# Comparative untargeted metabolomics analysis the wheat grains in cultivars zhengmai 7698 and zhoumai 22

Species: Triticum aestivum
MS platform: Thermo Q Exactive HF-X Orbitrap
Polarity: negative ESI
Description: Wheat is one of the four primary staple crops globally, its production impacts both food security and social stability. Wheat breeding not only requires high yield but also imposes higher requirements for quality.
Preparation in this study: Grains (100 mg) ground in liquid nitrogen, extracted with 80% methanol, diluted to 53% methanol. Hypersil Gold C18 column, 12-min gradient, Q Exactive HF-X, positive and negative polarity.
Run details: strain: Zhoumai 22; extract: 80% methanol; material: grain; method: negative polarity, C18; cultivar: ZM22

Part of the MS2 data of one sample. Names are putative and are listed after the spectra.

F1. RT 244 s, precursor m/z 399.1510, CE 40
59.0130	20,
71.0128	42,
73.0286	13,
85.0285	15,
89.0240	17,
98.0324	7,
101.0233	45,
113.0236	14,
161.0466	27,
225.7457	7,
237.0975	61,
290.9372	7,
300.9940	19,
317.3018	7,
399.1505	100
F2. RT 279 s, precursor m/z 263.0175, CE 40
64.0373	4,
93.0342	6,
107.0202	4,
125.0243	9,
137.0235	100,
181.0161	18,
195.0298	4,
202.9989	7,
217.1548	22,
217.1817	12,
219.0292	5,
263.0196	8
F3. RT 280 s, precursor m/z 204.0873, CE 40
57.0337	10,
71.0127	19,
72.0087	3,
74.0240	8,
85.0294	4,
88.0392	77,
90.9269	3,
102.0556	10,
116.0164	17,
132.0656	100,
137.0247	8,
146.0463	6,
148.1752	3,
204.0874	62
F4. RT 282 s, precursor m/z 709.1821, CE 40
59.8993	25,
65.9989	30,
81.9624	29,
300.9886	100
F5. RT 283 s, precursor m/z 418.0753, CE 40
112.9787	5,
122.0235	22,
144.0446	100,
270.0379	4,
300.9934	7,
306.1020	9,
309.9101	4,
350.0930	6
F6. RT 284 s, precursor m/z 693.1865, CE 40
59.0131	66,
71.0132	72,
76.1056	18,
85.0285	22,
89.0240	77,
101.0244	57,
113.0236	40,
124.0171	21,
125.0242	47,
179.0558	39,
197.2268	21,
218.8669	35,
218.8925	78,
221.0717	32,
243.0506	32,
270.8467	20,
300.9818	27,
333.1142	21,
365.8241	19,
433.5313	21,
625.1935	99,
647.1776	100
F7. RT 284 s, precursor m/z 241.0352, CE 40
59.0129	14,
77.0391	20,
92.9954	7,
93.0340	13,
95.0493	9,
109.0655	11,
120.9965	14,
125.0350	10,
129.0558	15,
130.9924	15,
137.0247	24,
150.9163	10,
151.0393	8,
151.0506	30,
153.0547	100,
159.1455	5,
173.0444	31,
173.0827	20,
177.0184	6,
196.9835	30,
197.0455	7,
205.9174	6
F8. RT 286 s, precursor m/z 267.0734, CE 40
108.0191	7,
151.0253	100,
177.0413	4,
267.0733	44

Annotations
F1 (399.1510): The ion is C15H27O12-.
Peaks: 399.1505 = precursor; 237.0975 = C9H17O7- (loss of C6H10O5); 113.0236 = C5H5O3-; 101.0233 = C4H5O3-; 89.0240 = C3H5O3-; 85.0285 = C4H5O2-; 73.0286 = C3H5O2-; 71.0128 = C3H3O2-; 59.0130 = C2H3O2-
F2 (263.0175): The ion is C10H8NaO7-. This ion alone may not settle the call.
Peaks: 137.0235 = C7H5O3- (loss of C3H3NaO4); 125.0243 = C6H5O3- (loss of C4H3NaO4); 93.0342 = C6H5O- (loss of C4H3NaO6)
F3 (204.0873): The ion is C8H14NO5-.
Peaks: 204.0874 = precursor; 132.0656 = C5H10NO3- (loss of C3H4O2); 102.0556 = C4H8NO2- (loss of C4H6O3); 88.0392 = C3H6NO2- (loss of C5H8O3); 85.0294 = C4H5O2- (loss of C4H9NO3); 74.0240 = C2H4NO2- (loss of C6H10O3); 71.0127 = C3H3O2- (loss of C5H11NO3); 57.0337 = C3H5O- (loss of C5H9NO4)
F4 (709.1821): The ion is C26H36F3O19-. This ion alone may not settle the call.
F5 (418.0753): Formula only (level 4): ion C12H21NO13P-; adduct uncertain.
Peaks: 144.0446 = C9H6NO-; 122.0235 = C6H4NO2-
F6 (693.1865): The ion is C26H38NaO20-. This ion alone may not settle the call.
Peaks: 647.1776 = C25H36NaO18- (loss of CH2O2); 333.1142 = C12H22NaO9-; 197.2268 = C14H29-; 179.0558 = C6H11O6-; 125.0242 = C6H5O3-; 113.0236 = C5H5O3-; 101.0244 = C4H5O3-; 89.0240 = C3H5O3-; 85.0285 = C4H5O2-; 71.0132 = C3H3O2-; 59.0131 = C2H3O2-
F7 (241.0352): The ion is C10H9O7-.
Peaks: 177.0184 = C9H5O4- (loss of CH2O2 + H2O); 153.0547 = C8H9O3- (loss of C2O4); 151.0393 = C8H7O3- (loss of C2H2O4); 109.0655 = C7H9O- (loss of C3O6); 95.0493 = C6H7O- (loss of C4H2O6); 93.0340 = C6H5O- (loss of C4H4O6); 77.0391 = C6H5- (loss of C4H4O7); 59.0129 = C2H3O2- (loss of C8H6O5)
F8 (267.0734): The ion is C10H11N4O5-. Likely class: Purine nucleosides.
Peaks: 267.0733 = precursor; 151.0253 = C5H3N4O2- (loss of C5H8O3); 108.0191 = C4H2N3O- (loss of C6H9NO4)
